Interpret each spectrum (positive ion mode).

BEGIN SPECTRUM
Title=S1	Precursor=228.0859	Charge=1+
mz 228.0863, int 100, ann precursor
mz 210.0758, int 69, ann C10H12NO4+
mz 70.0651, int 25, ann C4H8N+
mz 140.0704, int 16, ann C7H10NO2+
mz 192.0654, int 5, ann C10H10NO3+
mz 166.0862, int 5, ann C9H12NO2+
mz 154.0861, int 4, ann C8H12NO2+
mz 210.1118, int 4
mz 182.0812, int 4, ann C9H12NO3+
mz 164.0704, int 4, ann C9H10NO2+
mz 122.0599, int 3, ann C7H8NO+
mz 114.0549, int 3, ann C5H8NO2+
mz 182.1173, int 3
END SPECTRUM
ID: Composition C10H14NO5+; not identified further. Estimated probability 0.99. tR 2.4 min.

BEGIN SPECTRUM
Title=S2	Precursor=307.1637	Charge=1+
mz 164.0704, int 100, ann C9H10NO2+
mz 138.0912, int 34, ann C8H12NO+
mz 182.0810, int 24, ann C9H12NO3+
mz 152.0704, int 18, ann C8H10NO2+
mz 170.0811, int 4, ann C8H12NO3+
mz 126.0912, int 4, ann C7H12NO+
mz 136.0756, int 4
mz 289.1401, int 4
END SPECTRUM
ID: Composition C16H23N2O4+; not identified further. Estimated probability 0.99. tR 3.6 min.

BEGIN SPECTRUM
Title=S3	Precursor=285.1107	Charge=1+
mz 225.0907, int 100, ann C15H13O2+
mz 249.0906, int 85, ann C17H13O2+
mz 107.0490, int 35, ann C7H7O+
mz 221.0960, int 30, ann C16H13O+
mz 267.1007, int 28, ann C17H15O3+
mz 231.0802, int 28, ann C17H11O+
mz 219.0803, int 15, ann C16H11O+
mz 145.0645, int 13, ann C10H9O+
mz 239.1062, int 12, ann C16H15O2+
mz 207.0801, int 12, ann C15H11O+
mz 235.0753, int 10, ann C16H11O2+
mz 131.0492, int 9, ann C9H7O+
mz 263.0699, int 8
mz 123.0440, int 7, ann C7H7O2+
mz 163.0758, int 5, ann C10H11O2+
mz 119.0489, int 4
mz 149.0596, int 4
mz 167.0697, int 4
END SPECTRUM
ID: Composition C17H17O4+; not identified further. Estimated probability 1.00. tR 3.9 min.

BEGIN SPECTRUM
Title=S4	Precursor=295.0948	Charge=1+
mz 295.0961, int 100, ann precursor
mz 267.1012, int 73, ann C17H15O3+
mz 249.0907, int 22, ann C17H13O2+
mz 221.0958, int 7, ann C16H13O+
mz 277.0860, int 7, ann C18H13O3+
mz 107.0491, int 5, ann C7H7O+
mz 225.0913, int 3, ann C15H13O2+
END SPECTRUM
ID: Composition C18H15O4+; not identified further. Estimated probability 1.00. tR 3.9 min.

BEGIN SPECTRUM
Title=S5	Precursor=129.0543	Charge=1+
mz 57.0338, int 100, ann C3H5O+
mz 129.0545, int 69, ann precursor
mz 73.0283, int 36, ann C3H5O2+
mz 84.0149, int 16
mz 55.0182, int 14, ann C3H3O+
mz 83.0491, int 10, ann C5H7O+
mz 93.0202, int 10
mz 86.0114, int 10
mz 55.0546, int 9, ann C4H7+
mz 83.0855, int 9
mz 95.0165, int 7
mz 86.0062, int 7
mz 112.0993, int 6
mz 97.0073, int 5
mz 111.0441, int 5, ann C6H7O2+
mz 69.0336, int 5, ann C4H5O+
mz 56.9652, int 4
mz 69.0700, int 4
END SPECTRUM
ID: Composition C6H9O3+; not identified further. Estimated probability 0.99. tR 2.5 min.

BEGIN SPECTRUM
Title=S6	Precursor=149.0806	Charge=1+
mz 57.0338, int 100, ann C3H5O+
mz 75.0440, int 79, ann C3H7O2+
mz 87.0441, int 26, ann C4H7O2+
mz 131.0704, int 22, ann C6H11O3+
mz 97.0076, int 22
mz 149.0812, int 18, ann precursor
mz 130.0079, int 16
mz 93.0698, int 15
mz 121.0285, int 11
mz 131.0493, int 10
mz 107.9599, int 10
mz 121.0647, int 10
mz 120.0235, int 9
mz 119.0703, int 9, ann C5H11O3+
mz 93.0202, int 9
mz 59.0494, int 8, ann C3H7O+
mz 88.0757, int 8
mz 107.0856, int 8
END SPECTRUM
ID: Composition C6H13O4+; not identified further. Estimated probability 0.99. tR 2.6 min.

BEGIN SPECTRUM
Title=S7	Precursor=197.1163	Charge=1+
mz 179.1064, int 100, ann C11H15O2+
mz 197.1169, int 99, ann precursor
mz 135.1167, int 55, ann C10H15+
mz 161.0959, int 22, ann C11H13O+
mz 107.0854, int 21, ann C8H11+
mz 133.1010, int 18, ann C10H13+
mz 93.0698, int 5, ann C7H9+
mz 113.9636, int 5
mz 151.1116, int 4, ann C10H15O+
END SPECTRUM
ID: [M+H]+ of Loliolide (C11H16O3); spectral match. C1(=O)C=C2C(C)(C)CC(O)CC2(C)O1. tR 3.9 min.

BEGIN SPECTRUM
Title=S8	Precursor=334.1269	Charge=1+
mz 299.0909, int 100, ann C17H15O5+
mz 271.0961, int 89, ann C16H15O4+
mz 253.0856, int 63, ann C16H13O3+
mz 257.0803, int 25, ann C15H13O4+
mz 281.0805, int 20, ann C17H13O4+
mz 225.0909, int 14, ann C15H13O2+
END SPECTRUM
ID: Composition C17H20NO6+; not identified further. Estimated probability 1.00. tR 3.7 min.

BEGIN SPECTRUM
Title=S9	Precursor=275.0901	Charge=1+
mz 215.0699, int 100, ann C13H11O3+
mz 257.0801, int 74, ann C15H13O4+
mz 229.0855, int 43, ann C14H13O3+
mz 86.0599, int 13
mz 211.0752, int 9, ann C14H11O2+
mz 239.0689, int 5
mz 187.0752, int 4, ann C12H11O2+
mz 183.0802, int 3
mz 127.0752, int 3
mz 258.0754, int 3
mz 139.0387, int 3
END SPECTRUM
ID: C15H15O5+; most likely C15H14O5 as [M+H]+. No structure assigned. Estimated probability 0.87. tR 3.5 min.

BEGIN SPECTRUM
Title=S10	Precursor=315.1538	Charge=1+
mz 315.1544, int 100, ann precursor
mz 271.1648, int 59, ann C13H23N2O4+
mz 144.1018, int 21, ann C7H14NO2+
mz 126.0914, int 15, ann C7H12NO+
mz 101.0596, int 11, ann C5H9O2+
mz 136.0753, int 8, ann C8H10NO+
mz 154.0858, int 7, ann C8H12NO2+
mz 180.0649, int 5, ann C9H10NO3+
mz 100.0758, int 4, ann C5H10NO+
mz 198.0757, int 4, ann C9H12NO4+
mz 116.0705, int 4, ann C5H10NO2+
mz 171.1132, int 4, ann C8H15N2O2+
mz 253.1542, int 4, ann C13H21N2O3+
mz 72.0809, int 3, ann C4H10N+
mz 98.0963, int 3, ann C6H12N+
mz 94.0651, int 3, ann C6H8N+
mz 86.0963, int 3, ann C5H12N+
mz 152.0704, int 3, ann C8H10NO2+
END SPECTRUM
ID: Best ion formula, uncertain: C14H23N2O6+. Estimated probability 0.77. tR 2.6 min.

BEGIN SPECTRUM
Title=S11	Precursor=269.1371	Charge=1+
mz 127.0752, int 100, ann C7H11O2+
mz 109.0648, int 52, ann C7H9O+
mz 187.1116, int 50, ann C13H15O+
mz 137.0595, int 44, ann C8H9O2+
mz 209.1170, int 44, ann C12H17O3+
mz 191.1063, int 34, ann C12H15O2+
mz 205.1221, int 33, ann C13H17O2+
mz 251.1272, int 32, ann C14H19O4+
mz 85.0647, int 26, ann C5H9O+
mz 233.1170, int 26, ann C14H17O3+
mz 81.0698, int 25, ann C6H9+
mz 215.1064, int 24, ann C14H15O2+
mz 145.1011, int 18, ann C11H13+
mz 95.0491, int 18, ann C6H7O+
mz 163.1115, int 15, ann C11H15O+
mz 123.0440, int 14, ann C7H7O2+
mz 97.0648, int 13, ann C6H9O+
mz 269.1365, int 13, ann precursor
END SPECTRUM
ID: Composition C14H21O5+; not identified further. Estimated probability 0.99. tR 3.6 min.

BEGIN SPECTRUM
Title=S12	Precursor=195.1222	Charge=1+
mz 71.0492, int 100, ann C4H7O+
mz 89.0596, int 62, ann C4H9O2+
mz 57.0338, int 38, ann C3H5O+
mz 103.0752, int 31, ann C5H11O2+
mz 59.0494, int 29, ann C3H7O+
mz 75.0440, int 28, ann C3H7O2+
mz 112.9909, int 27
mz 73.0648, int 22, ann C4H9O+
mz 131.0016, int 19
mz 113.9636, int 18
mz 85.0648, int 12, ann C5H9O+
mz 87.0440, int 11, ann C4H7O2+
mz 131.0700, int 9, ann C6H11O3+
mz 109.9586, int 9
mz 149.0120, int 7
mz 131.9742, int 5
mz 195.1216, int 4, ann precursor
mz 135.0440, int 4
END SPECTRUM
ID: C8H19O5+; most likely C8H18O5 as [M+H]+. No structure assigned. Estimated probability 0.97. tR 2.4 min.
Structure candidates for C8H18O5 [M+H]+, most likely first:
  3-(2,3-dimethoxypropoxy)propane-1,2-diol, COCC(COCC(O)CO)OC 0.14
  3-(3-hydroxy-2-methoxypropoxy)-2-methoxypropan-1-ol, COC(CO)COCC(CO)OC 0.05
  1-(2-hydroxy-3-methoxypropoxy)-3-methoxypropan-2-ol, COCC(O)COCC(O)COC 0.04
  2-(1-hydroxy-3-methoxypropan-2-yl)oxy-3-methoxypropan-1-ol, COCC(CO)OC(CO)COC 0.03
  3-(1,3-dimethoxypropan-2-yloxy)propane-1,2-diol, COCC(COC)OCC(O)CO 0.03
  other 0.71

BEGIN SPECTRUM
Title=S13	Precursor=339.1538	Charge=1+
mz 136.0757, int 100, ann C8H10NO+
mz 150.0549, int 69, ann C8H8NO2+
mz 154.0862, int 65, ann C8H12NO2+
mz 339.1499, int 30
mz 164.0706, int 28, ann C9H10NO2+
mz 122.0599, int 20, ann C7H8NO+
mz 182.0809, int 19, ann C9H12NO3+
mz 304.1175, int 13, ann C16H18NO5+
mz 168.0653, int 12, ann C8H10NO3+
mz 321.1421, int 9
mz 286.1067, int 8, ann C16H16NO4+
mz 303.1317, int 8
mz 285.1231, int 4, ann C16H17N2O3+
mz 236.0919, int 4, ann C12H14NO4+
mz 152.0706, int 3
mz 321.1795, int 3
mz 166.0863, int 3
END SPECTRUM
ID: Composition C16H23N2O6+; not identified further. Estimated probability 0.97. tR 2.8 min.

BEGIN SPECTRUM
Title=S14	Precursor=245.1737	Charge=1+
mz 163.1480, int 100, ann C12H19+
mz 209.1532, int 56, ann C13H21O2+
mz 107.0854, int 23, ann C8H11+
mz 153.0910, int 17
mz 191.1426, int 16, ann C13H19O+
mz 83.0855, int 13, ann C6H11+
mz 121.1011, int 12, ann C9H13+
mz 95.0854, int 10, ann C7H11+
mz 109.1009, int 10, ann C8H13+
mz 139.0750, int 10
mz 125.0597, int 10, ann C7H9O2+
mz 93.0700, int 8, ann C7H9+
mz 227.1642, int 8, ann C13H23O3+
mz 81.0701, int 7, ann C6H9+
mz 135.1168, int 6, ann C10H15+
mz 127.0753, int 5, ann C7H11O2+
mz 173.1324, int 5
mz 69.0700, int 4
END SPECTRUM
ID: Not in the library, but it fragments like 3-hydroxylauric acid (CCCCCCCCCC(O)CC(=O)O) offset by +27.9949 = +CO. Ion C13H25O4+, neutral C13H24O4. The link is tentative. tR 3.5 min.

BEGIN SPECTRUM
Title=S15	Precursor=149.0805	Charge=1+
mz 57.0338, int 100, ann C3H5O+
mz 75.0440, int 83, ann C3H7O2+
mz 97.0076, int 31
mz 87.0441, int 26, ann C4H7O2+
mz 93.0700, int 22
mz 93.0202, int 22
mz 149.0813, int 22, ann precursor
mz 131.0700, int 21, ann C6H11O3+
mz 121.0647, int 18
mz 130.0079, int 17
mz 121.0282, int 17
mz 107.9598, int 16
mz 131.0490, int 14
mz 119.0702, int 14, ann C5H11O3+
mz 131.0855, int 13
mz 120.0237, int 12
mz 121.1012, int 12
mz 84.0149, int 11
END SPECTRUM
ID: Composition C6H13O4+; not identified further. Estimated probability 0.99. tR 2.8 min.

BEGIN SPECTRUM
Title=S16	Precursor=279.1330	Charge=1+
mz 279.1337, int 100, ann precursor
mz 149.0233, int 24, ann C8H5O3+
mz 261.1237, int 8, ann C14H17N2O3+
mz 233.1283, int 8, ann C13H17N2O2+
mz 114.0548, int 7, ann C5H8NO2+
mz 86.0964, int 6, ann C5H12N+
mz 128.0703, int 6, ann C6H10NO2+
mz 232.0959, int 5, ann C13H14NO3+
mz 57.0702, int 3, ann C4H9+
mz 138.0551, int 2, ann C7H8NO2+
mz 178.0858, int 2, ann C10H12NO2+
mz 180.0663, int 2, ann C9H10NO3+
mz 261.0841, int 2
mz 244.0959, int 2, ann C14H14NO3+
mz 114.1276, int 2
mz 84.0806, int 2, ann C5H10N+
mz 233.0954, int 2
mz 97.0285, int 2, ann C5H5O2+
END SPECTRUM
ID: C14H19N2O4+; most likely C14H18N2O4 as [M+H]+. No structure assigned. Estimated probability 0.82. tR 2.7 min.

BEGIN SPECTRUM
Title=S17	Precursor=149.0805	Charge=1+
mz 57.0338, int 100, ann C3H5O+
mz 75.0440, int 76, ann C3H7O2+
mz 87.0440, int 28, ann C4H7O2+
mz 149.0806, int 27, ann precursor
mz 97.0075, int 22
mz 131.0704, int 18, ann C6H11O3+
mz 121.0646, int 16
mz 93.0698, int 15
mz 84.0148, int 12
mz 130.0077, int 12
mz 131.0490, int 11
mz 121.0283, int 11
mz 107.9596, int 11
mz 119.0702, int 11, ann C5H11O3+
mz 93.0200, int 9
mz 131.0856, int 9
mz 101.0597, int 8, ann C5H9O2+
mz 59.0494, int 8, ann C3H7O+
END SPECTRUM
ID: Composition C6H13O4+; not identified further. Estimated probability 0.99. tR 2.7 min.

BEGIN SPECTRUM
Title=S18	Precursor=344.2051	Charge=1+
mz 100.0755, int 100, ann C5H10NO+
mz 191.1064, int 36
mz 181.1220, int 26, ann C11H17O2+
mz 227.1273, int 24, ann C12H19O4+
mz 163.1116, int 21, ann C11H15O+
mz 326.1957, int 19, ann C17H28NO5+
mz 118.0861, int 16, ann C5H12NO2+
mz 111.0439, int 12, ann C6H7O2+
mz 173.0959, int 10, ann C12H13O+
mz 209.1168, int 8, ann C12H17O3+
mz 101.0596, int 7, ann C5H9O2+
mz 153.1274, int 6, ann C10H17O+
mz 109.1010, int 5, ann C8H13+
mz 145.1011, int 3
mz 121.1011, int 3
END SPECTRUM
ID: C17H30NO6+; most likely C17H29NO6 as [M+H]+. No structure assigned. Estimated probability 0.72. tR 4.0 min.

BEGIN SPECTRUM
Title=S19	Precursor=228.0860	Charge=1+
mz 210.0757, int 100, ann C10H12NO4+
mz 192.0652, int 26, ann C10H10NO3+
mz 182.0809, int 16, ann C9H12NO3+
mz 210.0403, int 5
mz 164.0701, int 3
mz 166.0859, int 3
END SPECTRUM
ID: C10H14NO5+; most likely C10H13NO5 as [M+H]+. No structure assigned. Estimated probability 0.91. tR 2.6 min.

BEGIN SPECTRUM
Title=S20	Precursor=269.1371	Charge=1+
mz 127.0752, int 100, ann C7H11O2+
mz 109.0647, int 58, ann C7H9O+
mz 187.1115, int 56, ann C13H15O+
mz 137.0596, int 45, ann C8H9O2+
mz 209.1169, int 43, ann C12H17O3+
mz 205.1221, int 38, ann C13H17O2+
mz 191.1061, int 35, ann C12H15O2+
mz 269.1354, int 33, ann precursor
mz 85.0647, int 32, ann C5H9O+
mz 251.1275, int 31, ann C14H19O4+
mz 81.0698, int 28, ann C6H9+
mz 233.1164, int 22, ann C14H17O3+
mz 215.1067, int 22, ann C14H15O2+
mz 145.1009, int 18, ann C11H13+
mz 173.0958, int 16, ann C12H13O+
mz 95.0491, int 16, ann C6H7O+
mz 97.0647, int 16, ann C6H9O+
mz 163.1115, int 14, ann C11H15O+
END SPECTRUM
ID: Composition C14H21O5+; not identified further. Estimated probability 0.99. tR 3.5 min.

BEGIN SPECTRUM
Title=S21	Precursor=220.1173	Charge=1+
mz 90.0549, int 100, ann C3H8NO2+
mz 202.1070, int 38, ann C9H16NO4+
mz 220.1165, int 33, ann precursor
mz 184.0966, int 29, ann C9H14NO3+
mz 116.0340, int 17, ann C4H6NO3+
mz 60.0445, int 11
mz 145.0496, int 11
mz 132.1015, int 11
mz 117.0547, int 9
mz 124.0753, int 8, ann C7H10NO+
mz 86.0963, int 8, ann C5H12N+
mz 57.0337, int 7
mz 72.0444, int 7, ann C3H6NO+
mz 142.0861, int 6, ann C7H12NO2+
mz 179.0332, int 6
mz 85.0647, int 5, ann C5H9O+
mz 103.0752, int 5, ann C5H11O2+
mz 103.0389, int 4
END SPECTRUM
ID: Tentative: pantothenic acid (C9H17NO5, [M+H]+), O=C(O)CCNC(=O)C(O)C(C)(C)CO, or a close isomer. tR 2.4 min.

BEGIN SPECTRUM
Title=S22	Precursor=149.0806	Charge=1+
mz 57.0338, int 100, ann C3H5O+
mz 75.0440, int 89, ann C3H7O2+
mz 87.0440, int 32, ann C4H7O2+
mz 97.0076, int 24
mz 149.0813, int 23, ann precursor
mz 131.0702, int 21, ann C6H11O3+
mz 122.0600, int 16
mz 130.0079, int 14
mz 120.0236, int 12
mz 121.0283, int 11
mz 59.0495, int 11, ann C3H7O+
mz 84.0149, int 10
mz 119.0701, int 10, ann C5H11O3+
mz 101.0598, int 10, ann C5H9O2+
mz 93.0699, int 9
mz 121.0650, int 9
mz 131.0490, int 8
mz 107.0853, int 8
END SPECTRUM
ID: Composition C6H13O4+; not identified further. Estimated probability 0.99. tR 2.5 min.

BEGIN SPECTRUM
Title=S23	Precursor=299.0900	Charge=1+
mz 135.0803, int 100, ann C9H11O+
mz 69.0335, int 88, ann C4H5O+
mz 253.0855, int 65, ann C16H13O3+
mz 107.0854, int 43
mz 129.0545, int 42, ann C6H9O3+
mz 111.0440, int 31, ann C6H7O2+
mz 83.0491, int 26, ann C5H7O+
mz 225.0907, int 22, ann C15H13O2+
mz 85.0284, int 21, ann C4H5O2+
mz 271.0960, int 20, ann C16H15O4+
mz 147.0650, int 17
mz 263.1063, int 9
mz 103.0389, int 9, ann C4H7O3+
mz 87.0441, int 9, ann C4H7O2+
mz 281.1167, int 9
mz 107.0489, int 8, ann C7H7O+
mz 57.0338, int 7, ann C3H5O+
mz 99.0440, int 7, ann C5H7O2+
END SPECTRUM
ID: Composition C17H15O5+; not identified further. Estimated probability 0.99. tR 3.8 min.

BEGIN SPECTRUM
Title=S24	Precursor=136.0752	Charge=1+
mz 136.0756, int 100, ann precursor
mz 91.0541, int 86, ann C7H7+
mz 107.0855, int 10
mz 113.9637, int 7
mz 93.0698, int 6, ann C7H9+
mz 95.0491, int 4, ann C6H7O+
mz 79.0541, int 4, ann C6H7+
END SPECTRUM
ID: Composition C8H10NO+; not identified further. Estimated probability 1.00. tR 3.7 min.

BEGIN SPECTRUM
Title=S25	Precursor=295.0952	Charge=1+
mz 295.0956, int 100, ann precursor
mz 249.0905, int 67, ann C17H13O2+
mz 253.0854, int 29, ann C16H13O3+
mz 225.0907, int 11, ann C15H13O2+
mz 277.0851, int 9, ann C18H13O3+
mz 267.1012, int 8, ann C17H15O3+
mz 221.0958, int 4, ann C16H13O+
mz 231.0800, int 3, ann C17H11O+
END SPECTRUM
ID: Composition C18H15O4+; not identified further. Estimated probability 1.00. tR 3.8 min.

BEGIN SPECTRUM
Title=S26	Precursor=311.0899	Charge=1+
mz 247.0752, int 100, ann C17H11O2+
mz 265.0856, int 75, ann C17H13O3+
mz 311.0910, int 34, ann precursor
mz 293.0800, int 31, ann C18H13O4+
mz 107.0491, int 24, ann C7H7O+
mz 271.0959, int 13
mz 237.0906, int 11, ann C16H13O2+
mz 283.0969, int 11, ann C17H15O4+
mz 221.0954, int 10, ann C16H13O+
mz 249.0905, int 9, ann C17H13O2+
mz 269.0803, int 6, ann C16H13O4+
mz 145.0648, int 6, ann C10H9O+
mz 147.0437, int 6, ann C9H7O2+
mz 123.0439, int 5, ann C7H7O2+
mz 125.0961, int 5
END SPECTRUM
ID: Composition C18H15O5+; not identified further. Estimated probability 1.00. tR 3.7 min.

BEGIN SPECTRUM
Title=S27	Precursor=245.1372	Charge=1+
mz 125.0960, int 100, ann C8H13O+
mz 97.1011, int 51, ann C7H13+
mz 189.1121, int 47, ann C9H17O4+
mz 153.0914, int 42, ann C9H13O2+
mz 107.0855, int 35, ann C8H11+
mz 171.1016, int 34, ann C9H15O3+
mz 83.0854, int 26, ann C6H11+
mz 149.0121, int 23
mz 185.1326, int 13
mz 81.0699, int 13, ann C6H9+
mz 93.0700, int 11, ann C7H9+
mz 227.1260, int 11
mz 163.1476, int 10
mz 222.9923, int 10
mz 86.0962, int 9
mz 119.0848, int 9, ann C9H11+
mz 135.0805, int 9, ann C9H11O+
mz 145.1010, int 9, ann C11H13+
END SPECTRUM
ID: Composition C12H21O5+; not identified further. Estimated probability 0.99. tR 3.7 min.

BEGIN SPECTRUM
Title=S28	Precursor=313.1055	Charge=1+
mz 295.0959, int 100, ann C18H15O4+
mz 267.1011, int 91, ann C17H15O3+
mz 249.0906, int 42, ann C17H13O2+
mz 277.0854, int 11, ann C18H13O3+
mz 221.0959, int 11, ann C16H13O+
mz 253.0856, int 9, ann C16H13O3+
mz 313.1068, int 8, ann precursor
mz 225.0910, int 5, ann C15H13O2+
END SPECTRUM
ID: Composition C18H17O5+; not identified further. Estimated probability 1.00. tR 3.9 min.

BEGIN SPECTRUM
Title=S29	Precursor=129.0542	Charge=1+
mz 57.0338, int 100, ann C3H5O+
mz 129.0545, int 75, ann precursor
mz 73.0283, int 36, ann C3H5O2+
mz 55.0181, int 12, ann C3H3O+
mz 84.0150, int 5
mz 93.0202, int 4
mz 86.0114, int 3
mz 83.0855, int 3
END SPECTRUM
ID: Composition C6H9O3+; not identified further. Estimated probability 0.99. tR 2.4 min.

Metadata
Organism or sample type: Ovis aries
Acquired on: Q Exactive
Method: LC-MS/MS, Q Exactive, DDA
Material: feces
Extract: 50% methanol
Title: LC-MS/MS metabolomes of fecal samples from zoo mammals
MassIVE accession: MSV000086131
